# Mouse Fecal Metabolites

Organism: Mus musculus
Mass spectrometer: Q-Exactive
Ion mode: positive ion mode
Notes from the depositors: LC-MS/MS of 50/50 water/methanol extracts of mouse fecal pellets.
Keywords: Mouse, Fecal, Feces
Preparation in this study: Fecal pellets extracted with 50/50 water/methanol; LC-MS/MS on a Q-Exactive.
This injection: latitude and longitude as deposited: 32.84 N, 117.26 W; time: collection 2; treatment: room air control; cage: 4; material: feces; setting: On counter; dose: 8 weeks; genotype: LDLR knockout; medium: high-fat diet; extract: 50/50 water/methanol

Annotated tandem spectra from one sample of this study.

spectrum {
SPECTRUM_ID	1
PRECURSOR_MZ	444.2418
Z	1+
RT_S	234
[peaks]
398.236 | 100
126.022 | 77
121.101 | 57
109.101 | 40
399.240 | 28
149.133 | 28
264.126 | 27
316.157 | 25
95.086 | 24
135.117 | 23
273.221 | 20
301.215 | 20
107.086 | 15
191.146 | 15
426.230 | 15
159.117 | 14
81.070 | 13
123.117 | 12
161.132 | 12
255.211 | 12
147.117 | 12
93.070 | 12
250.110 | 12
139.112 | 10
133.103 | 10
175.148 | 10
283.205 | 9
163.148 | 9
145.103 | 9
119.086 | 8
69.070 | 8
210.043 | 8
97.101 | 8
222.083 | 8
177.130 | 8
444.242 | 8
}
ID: Likely formula C22H37NO6S ([M+H]+, ion C22H38NO6S+). Class: Prenol lipids.
Fragment ions: 69.070 = C5H9+ | 81.070 = C6H9+ | 93.070 = C7H9+ | 95.086 = C7H11+ | 97.101 = C7H13+ | 107.086 = C8H11+ | 109.101 = C8H13+ | 119.086 = C9H11+ | 121.101 = C9H13+ | 123.117 = C9H15+ | 126.022 = C2H8NO3S+ | 135.117 = C10H15+ | 139.112 = C9H15O+ | 147.117 = C11H15+ | 149.133 = C11H17+ | 159.117 = C12H15+ | 161.132 = C12H17+ | 163.148 = C12H19+ | 175.148 = C13H19+ | 177.130 = C9H21OS+ | 191.146 = C10H23OS+ | 210.043 = C6H12NO5S+ | 250.110 = C10H20NO4S+ | 255.211 = C19H27+ | 264.126 = C11H22NO4S+ | 273.221 = C19H29O+ | 283.205 = C20H27O+ | 301.215 = C20H29O2+ | 316.157 = C15H26NO4S+ | 398.236 = C21H36NO4S+ (CH2O2 lost) | 426.230 = C22H36NO5S+ (H2O lost) | 444.242 = precursor

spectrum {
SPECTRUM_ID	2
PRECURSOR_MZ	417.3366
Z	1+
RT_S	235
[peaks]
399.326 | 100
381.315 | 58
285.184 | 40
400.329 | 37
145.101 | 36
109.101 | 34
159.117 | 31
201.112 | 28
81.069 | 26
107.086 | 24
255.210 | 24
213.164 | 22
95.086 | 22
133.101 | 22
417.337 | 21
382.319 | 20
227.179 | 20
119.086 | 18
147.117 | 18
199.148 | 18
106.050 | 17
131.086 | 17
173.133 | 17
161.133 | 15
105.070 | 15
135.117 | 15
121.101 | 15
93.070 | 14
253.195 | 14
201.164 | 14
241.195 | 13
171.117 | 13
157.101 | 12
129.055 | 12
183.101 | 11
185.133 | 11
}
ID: Composition C27H45O3+; not identified further. Class: Steroids and steroid derivatives.
Fragment ions: 81.069 = C6H9+ | 93.070 = C7H9+ | 95.086 = C7H11+ | 105.070 = C8H9+ | 107.086 = C8H11+ | 109.101 = C8H13+ | 119.086 = C9H11+ | 121.101 = C9H13+ | 129.055 = C6H9O3+ | 131.086 = C10H11+ | 133.101 = C10H13+ | 135.117 = C10H15+ | 145.101 = C11H13+ | 147.117 = C11H15+ | 157.101 = C12H13+ | 159.117 = C12H15+ | 161.133 = C12H17+ | 171.117 = C13H15+ | 173.133 = C13H17+ | 183.101 = C10H15O3+ | 185.133 = C14H17+ | 199.148 = C15H19+ | 201.164 = C15H21+ | 213.164 = C16H21+ | 227.179 = C17H23+ | 241.195 = C18H25+ | 255.210 = C19H27+ | 381.315 = C27H41O+ (2 H2O lost) | 399.326 = C27H43O2+ (H2O lost) | 417.337 = precursor

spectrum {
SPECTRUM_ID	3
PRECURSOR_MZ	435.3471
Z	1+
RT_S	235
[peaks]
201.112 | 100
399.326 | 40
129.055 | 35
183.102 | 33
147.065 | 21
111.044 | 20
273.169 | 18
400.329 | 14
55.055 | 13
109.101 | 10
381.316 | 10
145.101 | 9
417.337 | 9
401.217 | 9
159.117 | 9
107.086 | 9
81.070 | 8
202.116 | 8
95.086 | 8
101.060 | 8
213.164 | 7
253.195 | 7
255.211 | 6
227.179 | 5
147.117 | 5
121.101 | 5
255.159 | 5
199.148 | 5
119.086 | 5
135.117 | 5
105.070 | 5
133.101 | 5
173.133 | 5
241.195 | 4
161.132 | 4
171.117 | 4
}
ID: Composition C27H47O4+; not identified further. Class: Steroids and steroid derivatives.
Fragment ions: 55.055 = C4H7+ | 81.070 = C6H9+ | 95.086 = C7H11+ | 101.060 = C5H9O2+ | 105.070 = C8H9+ | 107.086 = C8H11+ | 109.101 = C8H13+ | 111.044 = C6H7O2+ | 119.086 = C9H11+ | 121.101 = C9H13+ | 129.055 = C6H9O3+ | 133.101 = C10H13+ | 135.117 = C10H15+ | 145.101 = C11H13+ | 147.065 = C6H11O4+ | 147.117 = C11H15+ | 159.117 = C12H15+ | 161.132 = C12H17+ | 171.117 = C13H15+ | 173.133 = C13H17+ | 183.102 = C10H15O3+ | 199.148 = C15H19+ | 201.112 = C10H17O4+ | 213.164 = C16H21+ | 227.179 = C17H23+ | 255.159 = C14H23O4+ | 381.316 = C27H41O+ (3 H2O lost) | 399.326 = C27H43O2+ (2 H2O lost) | 417.337 = C27H45O3+ (H2O lost)

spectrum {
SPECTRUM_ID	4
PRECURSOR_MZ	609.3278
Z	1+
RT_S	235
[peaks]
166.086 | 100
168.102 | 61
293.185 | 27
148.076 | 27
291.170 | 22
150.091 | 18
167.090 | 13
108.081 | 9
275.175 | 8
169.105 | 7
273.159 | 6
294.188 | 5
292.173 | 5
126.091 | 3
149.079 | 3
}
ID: Composition C33H45N4O7+; not identified further. Class: Tetrapyrroles and derivatives.
Fragment ions: 108.081 = C7H10N+ | 148.076 = C9H10NO+ | 150.091 = C9H12NO+ | 166.086 = C9H12NO2+ | 168.102 = C9H14NO2+ | 273.159 = C16H21N2O2+ | 275.175 = C16H23N2O2+ | 291.170 = C16H23N2O3+ | 293.185 = C16H25N2O3+

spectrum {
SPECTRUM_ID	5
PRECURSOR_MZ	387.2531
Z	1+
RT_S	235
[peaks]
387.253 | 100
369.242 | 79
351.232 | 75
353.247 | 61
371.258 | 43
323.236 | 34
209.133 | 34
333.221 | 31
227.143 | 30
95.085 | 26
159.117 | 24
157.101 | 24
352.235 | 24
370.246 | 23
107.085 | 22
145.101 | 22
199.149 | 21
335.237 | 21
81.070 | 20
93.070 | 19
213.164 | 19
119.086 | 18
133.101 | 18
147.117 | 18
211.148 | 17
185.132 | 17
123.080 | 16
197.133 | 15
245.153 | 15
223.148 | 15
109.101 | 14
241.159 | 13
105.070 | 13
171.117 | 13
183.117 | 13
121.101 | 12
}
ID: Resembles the [M+H-2H2O]+ spectrum of 3alpha,6beta,7beta,12alpha-Tetrahydroxy-5beta-cholan-24-oic Acid (CC(CCC(=O)O)C1CCC2C3C(O)C(O)C4CC(O)CCC4(C)C3CC(O)C12C, m/z 389.2686); the precursor differs by -H2. Ion formula C24H35O4+. Treat the relationship as a lead only.
Fragment ions: 93.070 = C7H9+ | 95.085 = C7H11+ | 105.070 = C8H9+ | 107.085 = C8H11+ | 119.086 = C9H11+ | 133.101 = C10H13+ | 145.101 = C11H13+ | 147.117 = C11H15+ | 157.101 = C12H13+ | 159.117 = C12H15+ | 171.117 = C13H15+ | 183.117 = C14H15+ | 185.132 = C14H17+ | 197.133 = C15H17+ | 199.149 = C15H19+ | 209.133 = C16H17+ | 211.148 = C16H19+ | 213.164 = C16H21+ | 223.148 = C17H19+ | 227.143 = C16H19O+ | 241.159 = C17H21O+ | 245.153 = C16H21O2+ | 323.236 = C23H31O+ (CH2O2 + H2O lost) | 333.221 = C24H29O+ (3 H2O lost) | 351.232 = C24H31O2+ (2 H2O lost) | 369.242 = C24H33O3+ (H2O lost) | 387.253 = precursor

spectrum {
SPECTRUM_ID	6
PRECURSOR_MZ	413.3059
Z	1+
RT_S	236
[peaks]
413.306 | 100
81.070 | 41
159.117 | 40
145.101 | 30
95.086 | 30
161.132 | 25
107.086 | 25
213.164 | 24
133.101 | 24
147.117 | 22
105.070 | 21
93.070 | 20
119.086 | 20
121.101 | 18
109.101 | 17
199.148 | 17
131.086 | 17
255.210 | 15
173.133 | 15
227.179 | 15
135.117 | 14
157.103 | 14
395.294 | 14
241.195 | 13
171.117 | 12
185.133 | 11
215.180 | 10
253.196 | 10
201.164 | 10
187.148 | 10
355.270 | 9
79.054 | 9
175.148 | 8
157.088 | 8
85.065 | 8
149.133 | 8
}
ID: Composition C27H41O3+; not identified further. Class: Steroids and steroid derivatives. May be an in-source fragment.
Fragment ions: 79.054 = C6H7+ | 81.070 = C6H9+ | 85.065 = C5H9O+ | 93.070 = C7H9+ | 95.086 = C7H11+ | 105.070 = C8H9+ | 107.086 = C8H11+ | 109.101 = C8H13+ | 119.086 = C9H11+ | 121.101 = C9H13+ | 131.086 = C10H11+ | 133.101 = C10H13+ | 135.117 = C10H15+ | 145.101 = C11H13+ | 147.117 = C11H15+ | 149.133 = C11H17+ | 159.117 = C12H15+ | 161.132 = C12H17+ | 171.117 = C13H15+ | 173.133 = C13H17+ | 175.148 = C13H19+ | 185.133 = C14H17+ | 187.148 = C14H19+ | 199.148 = C15H19+ | 201.164 = C15H21+ | 213.164 = C16H21+ | 215.180 = C16H23+ | 227.179 = C17H23+ | 241.195 = C18H25+ | 253.196 = C19H25+ | 255.210 = C19H27+ | 395.294 = C27H39O2+ (H2O lost) | 413.306 = precursor

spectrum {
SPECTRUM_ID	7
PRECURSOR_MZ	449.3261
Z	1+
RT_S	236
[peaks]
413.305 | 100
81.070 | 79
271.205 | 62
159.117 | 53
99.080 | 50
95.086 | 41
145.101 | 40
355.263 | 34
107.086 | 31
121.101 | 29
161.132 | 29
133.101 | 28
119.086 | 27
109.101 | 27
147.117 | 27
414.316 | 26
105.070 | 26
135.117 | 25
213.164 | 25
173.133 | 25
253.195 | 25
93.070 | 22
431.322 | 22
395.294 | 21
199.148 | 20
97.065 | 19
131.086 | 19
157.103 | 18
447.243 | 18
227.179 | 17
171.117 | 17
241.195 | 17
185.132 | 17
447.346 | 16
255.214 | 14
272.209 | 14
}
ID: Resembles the [M+H-H2O]+ spectrum of cholic acid (CC(CCC(=O)O)C1CCC2C3C(O)CC4CC(O)CCC4(C)C3CC(O)C12C, m/z 391.2843); the precursor differs by +C3H6O. Ion formula C27H45O5+. The formula is firmer than the structure.
Fragment ions: 81.070 = C6H9+ | 93.070 = C7H9+ | 95.086 = C7H11+ | 105.070 = C8H9+ | 107.086 = C8H11+ | 109.101 = C8H13+ | 119.086 = C9H11+ | 121.101 = C9H13+ | 131.086 = C10H11+ | 133.101 = C10H13+ | 135.117 = C10H15+ | 145.101 = C11H13+ | 147.117 = C11H15+ | 159.117 = C12H15+ | 161.132 = C12H17+ | 171.117 = C13H15+ | 173.133 = C13H17+ | 185.132 = C14H17+ | 199.148 = C15H19+ | 213.164 = C16H21+ | 227.179 = C17H23+ | 241.195 = C18H25+ | 271.205 = C19H27O+ | 355.263 = C24H35O2+ (C3H10O3 lost) | 395.294 = C27H39O2+ (3 H2O lost) | 413.305 = C27H41O3+ (2 H2O lost)

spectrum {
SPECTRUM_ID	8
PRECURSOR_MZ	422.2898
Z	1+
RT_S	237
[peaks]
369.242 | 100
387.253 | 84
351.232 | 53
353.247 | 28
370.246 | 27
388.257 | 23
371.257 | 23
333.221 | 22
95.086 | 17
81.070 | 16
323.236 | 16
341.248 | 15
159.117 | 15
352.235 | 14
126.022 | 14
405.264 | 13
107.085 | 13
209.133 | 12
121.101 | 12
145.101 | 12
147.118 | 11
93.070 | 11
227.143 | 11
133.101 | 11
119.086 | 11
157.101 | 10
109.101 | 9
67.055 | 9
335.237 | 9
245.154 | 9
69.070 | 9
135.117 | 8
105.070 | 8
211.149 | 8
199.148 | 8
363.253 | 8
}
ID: Likely formula C24H36O5 ([M+NH4]+, ion C24H40NO5+). Class: Steroids and steroid derivatives.
Chance of each structure for C24H36O5 [M+NH4]+: 3a-7,12-diketo-cholanic-acid, CC(CCC(=O)O)C1CCC2C3C(=O)CC4CC(O)CCC4(C)C3CC(=O)C12C, p=26% | 3alpha,12alpha-Dihydroxy-6-oxo-5beta-chol-7-en-24-oic Acid, CC(CCC(=O)O)C1CCC2C3=CC(=O)C4CC(O)CCC4(C)C3CC(O)C21C, p=9% | something else, p=65%
Fragment ions: 67.055 = C5H7+ | 69.070 = C5H9+ | 81.070 = C6H9+ | 93.070 = C7H9+ | 95.086 = C7H11+ | 105.070 = C8H9+ | 107.085 = C8H11+ | 109.101 = C8H13+ | 119.086 = C9H11+ | 121.101 = C9H13+ | 133.101 = C10H13+ | 135.117 = C10H15+ | 145.101 = C11H13+ | 147.118 = C11H15+ | 157.101 = C12H13+ | 159.117 = C12H15+ | 199.148 = C15H19+ | 209.133 = C16H17+ | 211.149 = C16H19+ | 227.143 = C16H19O+ | 245.154 = C16H21O2+ | 323.236 = C23H31O+ (CH9NO4 lost) | 333.221 = C24H29O+ (H11NO4 lost) | 341.248 = C23H33O2+ (CH7NO3 lost) | 351.232 = C24H31O2+ (H9NO3 lost) | 363.253 = C22H35O4+ (C2H5NO lost) | 369.242 = C24H33O3+ (2 H2O + NH3 lost) | 387.253 = C24H35O4+ (H2O + NH3 lost) | 405.264 = C24H37O5+ (NH3 lost)

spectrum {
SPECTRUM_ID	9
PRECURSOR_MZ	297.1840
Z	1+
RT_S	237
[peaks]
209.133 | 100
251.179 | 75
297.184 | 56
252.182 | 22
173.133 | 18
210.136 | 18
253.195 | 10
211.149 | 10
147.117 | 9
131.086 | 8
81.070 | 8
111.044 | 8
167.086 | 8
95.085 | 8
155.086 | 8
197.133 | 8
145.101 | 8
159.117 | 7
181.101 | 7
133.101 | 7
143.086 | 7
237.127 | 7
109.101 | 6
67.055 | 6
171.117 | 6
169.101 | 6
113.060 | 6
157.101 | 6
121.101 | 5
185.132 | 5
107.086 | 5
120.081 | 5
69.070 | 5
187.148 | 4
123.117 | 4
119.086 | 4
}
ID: Likely formula C20H24O2 ([M+H]+, ion C20H25O2+).
Chance of each structure for C20H24O2 [M+H]+: CC(C)c1ccc2c(c1)CCC1C3=C(CCC21C)C(=O)OC3, p=44% | something else, p=56%
Fragment ions: 67.055 = C5H7+ | 69.070 = C5H9+ | 81.070 = C6H9+ | 95.085 = C7H11+ | 107.086 = C8H11+ | 109.101 = C8H13+ | 111.044 = C6H7O2+ | 113.060 = C6H9O2+ | 119.086 = C9H11+ | 121.101 = C9H13+ | 123.117 = C9H15+ | 131.086 = C10H11+ | 133.101 = C10H13+ | 143.086 = C11H11+ | 145.101 = C11H13+ | 147.117 = C11H15+ | 155.086 = C12H11+ | 157.101 = C12H13+ | 159.117 = C12H15+ | 167.086 = C13H11+ | 169.101 = C13H13+ | 171.117 = C13H15+ | 173.133 = C13H17+ | 181.101 = C14H13+ | 185.132 = C14H17+ | 187.148 = C14H19+ | 197.133 = C15H17+ | 209.133 = C16H17+ (C4H8O2 lost) | 211.149 = C16H19+ (C4H6O2 lost) | 237.127 = C17H17O+ (C3H8O lost) | 251.179 = C19H23+ (CH2O2 lost) | 253.195 = C19H25+ (CO2 lost) | 297.184 = precursor

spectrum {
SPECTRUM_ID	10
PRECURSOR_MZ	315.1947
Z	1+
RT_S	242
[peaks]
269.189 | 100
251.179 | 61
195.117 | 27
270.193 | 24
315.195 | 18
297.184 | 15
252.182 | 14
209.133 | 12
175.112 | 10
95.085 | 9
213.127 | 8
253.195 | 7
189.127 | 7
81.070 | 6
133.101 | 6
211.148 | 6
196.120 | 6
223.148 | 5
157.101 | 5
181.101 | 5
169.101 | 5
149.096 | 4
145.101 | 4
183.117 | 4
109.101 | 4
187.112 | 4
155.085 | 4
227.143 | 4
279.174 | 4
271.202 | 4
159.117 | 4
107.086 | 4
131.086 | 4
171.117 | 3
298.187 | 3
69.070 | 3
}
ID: Composition C20H27O3+; not identified further. Class: Prenol lipids.
Fragment ions: 81.070 = C6H9+ | 95.085 = C7H11+ | 109.101 = C8H13+ | 133.101 = C10H13+ | 145.101 = C11H13+ | 149.096 = C10H13O+ | 157.101 = C12H13+ | 169.101 = C13H13+ | 175.112 = C12H15O+ | 181.101 = C14H13+ | 183.117 = C14H15+ | 187.112 = C13H15O+ | 189.127 = C13H17O+ | 195.117 = C15H15+ | 209.133 = C16H17+ | 211.148 = C16H19+ | 213.127 = C15H17O+ | 223.148 = C17H19+ (C3H8O3 lost) | 251.179 = C19H23+ (CH2O2 + H2O lost) | 253.195 = C19H25+ (CH2O3 lost) | 269.189 = C19H25O+ (CH2O2 lost) | 297.184 = C20H25O2+ (H2O lost) | 315.195 = precursor

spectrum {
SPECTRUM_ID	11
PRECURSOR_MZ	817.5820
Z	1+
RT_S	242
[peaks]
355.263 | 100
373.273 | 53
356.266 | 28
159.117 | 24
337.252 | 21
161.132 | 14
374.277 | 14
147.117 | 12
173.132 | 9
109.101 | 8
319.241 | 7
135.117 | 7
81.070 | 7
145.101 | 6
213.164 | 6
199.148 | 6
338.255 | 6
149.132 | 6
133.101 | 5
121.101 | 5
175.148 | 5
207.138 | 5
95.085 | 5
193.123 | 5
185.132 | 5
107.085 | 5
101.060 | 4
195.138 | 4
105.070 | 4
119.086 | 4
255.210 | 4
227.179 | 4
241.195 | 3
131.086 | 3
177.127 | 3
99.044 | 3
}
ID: Composition C48H81O10+; not identified further. Class: Steroids and steroid derivatives.
Chance of each structure for C24H40O5 [2M+H]+: Muricholic acid, CC(CCC(=O)O)C1CCC2C3C(O)C(O)C4CC(O)CCC4(C)C3CCC12C, p=30% | something else, p=70%
Fragment ions: 81.070 = C6H9+ | 95.085 = C7H11+ | 101.060 = C5H9O2+ | 105.070 = C8H9+ | 107.085 = C8H11+ | 109.101 = C8H13+ | 119.086 = C9H11+ | 121.101 = C9H13+ | 133.101 = C10H13+ | 135.117 = C10H15+ | 145.101 = C11H13+ | 147.117 = C11H15+ | 149.132 = C11H17+ | 159.117 = C12H15+ | 161.132 = C12H17+ | 173.132 = C13H17+ | 175.148 = C13H19+ | 185.132 = C14H17+ | 193.123 = C12H17O2+ | 195.138 = C12H19O2+ | 199.148 = C15H19+ | 207.138 = C13H19O2+ | 213.164 = C16H21+ | 255.210 = C19H27+ | 319.241 = C24H31+ | 337.252 = C24H33O+ | 355.263 = C24H35O2+ | 373.273 = C24H37O3+

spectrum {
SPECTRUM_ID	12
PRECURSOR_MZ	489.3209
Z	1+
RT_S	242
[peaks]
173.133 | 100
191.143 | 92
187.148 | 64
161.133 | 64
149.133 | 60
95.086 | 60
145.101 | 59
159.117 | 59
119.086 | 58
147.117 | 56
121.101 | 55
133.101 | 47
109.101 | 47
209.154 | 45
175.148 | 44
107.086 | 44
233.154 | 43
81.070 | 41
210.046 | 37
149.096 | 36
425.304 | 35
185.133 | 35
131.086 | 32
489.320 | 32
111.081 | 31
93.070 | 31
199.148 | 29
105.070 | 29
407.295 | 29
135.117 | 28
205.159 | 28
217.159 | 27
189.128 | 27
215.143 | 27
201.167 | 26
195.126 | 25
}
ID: Likely formula C29H44O6 ([M+H]+, ion C29H45O6+).
Chance of each structure for C29H44O6 [M+H]+: CC1(C)CCC2(C(=O)O)CCC3=C(CCC4C3(C)CCC3C4(C)CC(O)C(O)C3(C)C(=O)O)C2C1, p=15% | something else, p=85%
Fragment ions: 81.070 = C6H9+ | 93.070 = C7H9+ | 95.086 = C7H11+ | 105.070 = C8H9+ | 107.086 = C8H11+ | 109.101 = C8H13+ | 111.081 = C7H11O+ | 119.086 = C9H11+ | 121.101 = C9H13+ | 131.086 = C10H11+ | 133.101 = C10H13+ | 135.117 = C10H15+ | 145.101 = C11H13+ | 147.117 = C11H15+ | 149.096 = C10H13O+ | 149.133 = C11H17+ | 159.117 = C12H15+ | 161.133 = C12H17+ | 173.133 = C13H17+ | 175.148 = C13H19+ | 185.133 = C14H17+ | 187.148 = C14H19+ | 189.128 = C13H17O+ | 191.143 = C13H19O+ | 199.148 = C15H19+ | 205.159 = C14H21O+ | 209.154 = C13H21O2+ | 215.143 = C15H19O+ | 217.159 = C15H21O+ | 233.154 = C15H21O2+ | 407.295 = C28H39O2+ (CH6O4 lost) | 425.304 = C28H41O3+ (CH2O2 + H2O lost) | 489.320 = precursor

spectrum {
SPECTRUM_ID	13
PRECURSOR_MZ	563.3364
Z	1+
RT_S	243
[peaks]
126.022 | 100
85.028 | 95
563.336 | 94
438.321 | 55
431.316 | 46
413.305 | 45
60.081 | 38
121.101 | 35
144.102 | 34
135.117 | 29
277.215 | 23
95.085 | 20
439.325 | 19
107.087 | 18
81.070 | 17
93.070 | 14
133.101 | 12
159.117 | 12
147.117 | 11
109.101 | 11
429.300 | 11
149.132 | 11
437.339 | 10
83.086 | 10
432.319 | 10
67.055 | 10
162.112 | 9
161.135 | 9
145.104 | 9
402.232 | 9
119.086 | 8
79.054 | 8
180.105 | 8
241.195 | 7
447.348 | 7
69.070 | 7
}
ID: Likely formula C27H50N2O8S ([M+H]+, ion C27H51N2O8S+).
Chance of each structure for C27H50N2O8S [M+H]+: C[N+](C)(C)CC(CC(=O)[O-])OC(=O)CCCCCCCC=CCCCCCCCC(=O)NCCS(=O)(=O)O (in silico), p=19% | something else, p=81%
Fragment ions: 60.081 = C3H10N+ | 67.055 = C5H7+ | 69.070 = C5H9+ | 79.054 = C6H7+ | 81.070 = C6H9+ | 83.086 = C6H11+ | 85.028 = C4H5O2+ | 93.070 = C7H9+ | 95.085 = C7H11+ | 107.087 = C8H11+ | 109.101 = C8H13+ | 119.086 = C9H11+ | 121.101 = C9H13+ | 126.022 = C2H8NO3S+ | 133.101 = C10H13+ | 135.117 = C10H15+ | 144.102 = C7H14NO2+ | 147.117 = C11H15+ | 149.132 = C11H17+ | 159.117 = C12H15+ | 162.112 = C7H16NO3+ | 180.105 = C7H18NO2S+ | 241.195 = C18H25+ | 277.215 = C18H29O2+ | 402.232 = C20H36NO5S+ | 438.321 = C25H44NO5+ | 447.348 = C25H51O4S+ | 563.336 = precursor

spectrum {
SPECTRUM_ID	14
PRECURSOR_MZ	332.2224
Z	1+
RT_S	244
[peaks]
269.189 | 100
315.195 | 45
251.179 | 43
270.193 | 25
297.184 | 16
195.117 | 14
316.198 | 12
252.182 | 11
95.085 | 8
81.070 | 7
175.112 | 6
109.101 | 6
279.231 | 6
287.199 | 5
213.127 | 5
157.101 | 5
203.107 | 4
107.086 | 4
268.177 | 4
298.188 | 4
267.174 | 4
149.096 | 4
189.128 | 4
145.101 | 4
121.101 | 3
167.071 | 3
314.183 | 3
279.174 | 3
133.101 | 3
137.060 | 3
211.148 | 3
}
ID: Likely formula C20H26O3 ([M+NH4]+, ion C20H30NO3+).
Fragment ions: 81.070 = C6H9+ | 95.085 = C7H11+ | 107.086 = C8H11+ | 109.101 = C8H13+ | 157.101 = C12H13+ | 175.112 = C12H15O+ | 203.107 = C13H15O2+ | 213.127 = C15H17O+ | 251.179 = C19H23+ (CH7NO3 lost) | 269.189 = C19H25O+ (CH5NO2 lost) | 287.199 = C19H27O2+ (CH3NO lost) | 297.184 = C20H25O2+ (H2O + NH3 lost) | 315.195 = C20H27O3+ (NH3 lost)

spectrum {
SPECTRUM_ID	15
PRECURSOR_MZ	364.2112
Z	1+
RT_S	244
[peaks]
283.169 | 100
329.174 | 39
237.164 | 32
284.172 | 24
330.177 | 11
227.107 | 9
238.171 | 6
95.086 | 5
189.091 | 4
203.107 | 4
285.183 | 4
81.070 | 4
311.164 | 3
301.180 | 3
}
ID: Likely formula C20H26O5 ([M+NH4]+, ion C20H30NO5+). Class: Prenol lipids.
Chance of each structure for C20H26O5 [M+NH4]+: CC(C(=O)O)c1ccc2c(c1)C(O)CC1C(C)(C(=O)O)CCCC21C (in silico), p=8% | CC(CO)c1ccc2c(c1)C(=O)CC1C(C)(C(=O)O)CCC(O)C21C, p=5% | something else, p=87%
Fragment ions: 95.086 = C7H11+ | 189.091 = C12H13O2+ | 237.164 = C18H21+ | 283.169 = C19H23O2+ (CH7NO3 lost) | 329.174 = C20H25O4+ (H2O + NH3 lost)

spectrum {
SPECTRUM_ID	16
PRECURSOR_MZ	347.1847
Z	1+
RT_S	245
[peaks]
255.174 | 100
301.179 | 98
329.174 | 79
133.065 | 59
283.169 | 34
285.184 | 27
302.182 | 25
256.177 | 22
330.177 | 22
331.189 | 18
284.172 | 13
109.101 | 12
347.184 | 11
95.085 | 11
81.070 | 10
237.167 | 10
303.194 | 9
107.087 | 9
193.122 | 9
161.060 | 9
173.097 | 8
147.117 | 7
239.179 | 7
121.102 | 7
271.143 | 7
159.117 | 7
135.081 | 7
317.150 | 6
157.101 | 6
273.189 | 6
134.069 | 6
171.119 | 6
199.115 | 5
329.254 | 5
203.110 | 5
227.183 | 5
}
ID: Composition C20H27O5+; not identified further.
Fragment ions: 81.070 = C6H9+ | 95.085 = C7H11+ | 107.087 = C8H11+ | 109.101 = C8H13+ | 121.102 = C9H13+ | 133.065 = C9H9O+ | 135.081 = C9H11O+ | 147.117 = C11H15+ | 157.101 = C12H13+ | 159.117 = C12H15+ | 161.060 = C10H9O2+ | 173.097 = C12H13O+ | 193.122 = C12H17O2+ | 239.179 = C18H23+ | 255.174 = C18H23O+ (C2H4O4 lost) | 283.169 = C19H23O2+ (CH2O2 + H2O lost) | 285.184 = C19H25O2+ (CH2O3 lost) | 301.179 = C19H25O3+ (CH2O2 lost) | 303.194 = C19H27O3+ (CO2 lost) | 329.174 = C20H25O4+ (H2O lost) | 347.184 = precursor

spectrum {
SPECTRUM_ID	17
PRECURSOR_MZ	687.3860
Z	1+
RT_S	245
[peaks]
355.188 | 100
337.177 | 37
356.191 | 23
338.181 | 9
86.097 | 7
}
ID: Composition C40H56NaO8+; not identified further.
Fragment ions: 337.177 = C20H26NaO3+ | 355.188 = C20H28NaO4+

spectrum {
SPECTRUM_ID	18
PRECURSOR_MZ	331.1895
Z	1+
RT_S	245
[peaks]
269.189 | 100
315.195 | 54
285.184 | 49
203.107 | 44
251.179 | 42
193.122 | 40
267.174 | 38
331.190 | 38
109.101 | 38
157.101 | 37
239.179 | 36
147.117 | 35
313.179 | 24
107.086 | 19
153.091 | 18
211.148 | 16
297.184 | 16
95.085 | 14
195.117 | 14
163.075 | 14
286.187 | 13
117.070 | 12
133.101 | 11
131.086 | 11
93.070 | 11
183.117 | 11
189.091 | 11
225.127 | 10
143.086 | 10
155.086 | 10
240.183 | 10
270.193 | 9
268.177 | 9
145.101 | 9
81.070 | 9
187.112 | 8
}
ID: Composition C20H27O4+; not identified further. Class: Prenol lipids.
Fragment ions: 81.070 = C6H9+ | 93.070 = C7H9+ | 95.085 = C7H11+ | 107.086 = C8H11+ | 109.101 = C8H13+ | 117.070 = C9H9+ | 131.086 = C10H11+ | 133.101 = C10H13+ | 143.086 = C11H11+ | 145.101 = C11H13+ | 147.117 = C11H15+ | 153.091 = C9H13O2+ | 155.086 = C12H11+ | 157.101 = C12H13+ | 163.075 = C10H11O2+ | 183.117 = C14H15+ | 187.112 = C13H15O+ | 189.091 = C12H13O2+ | 193.122 = C12H17O2+ | 195.117 = C15H15+ | 203.107 = C13H15O2+ | 211.148 = C16H19+ | 225.127 = C16H17O+ | 239.179 = C18H23+ (C2H4O4 lost) | 251.179 = C19H23+ (CH4O4 lost) | 267.174 = C19H23O+ (CH2O2 + H2O lost) | 269.189 = C19H25O+ (CH2O3 lost) | 285.184 = C19H25O2+ (CH2O2 lost) | 313.179 = C20H25O3+ (H2O lost) | 331.190 = precursor
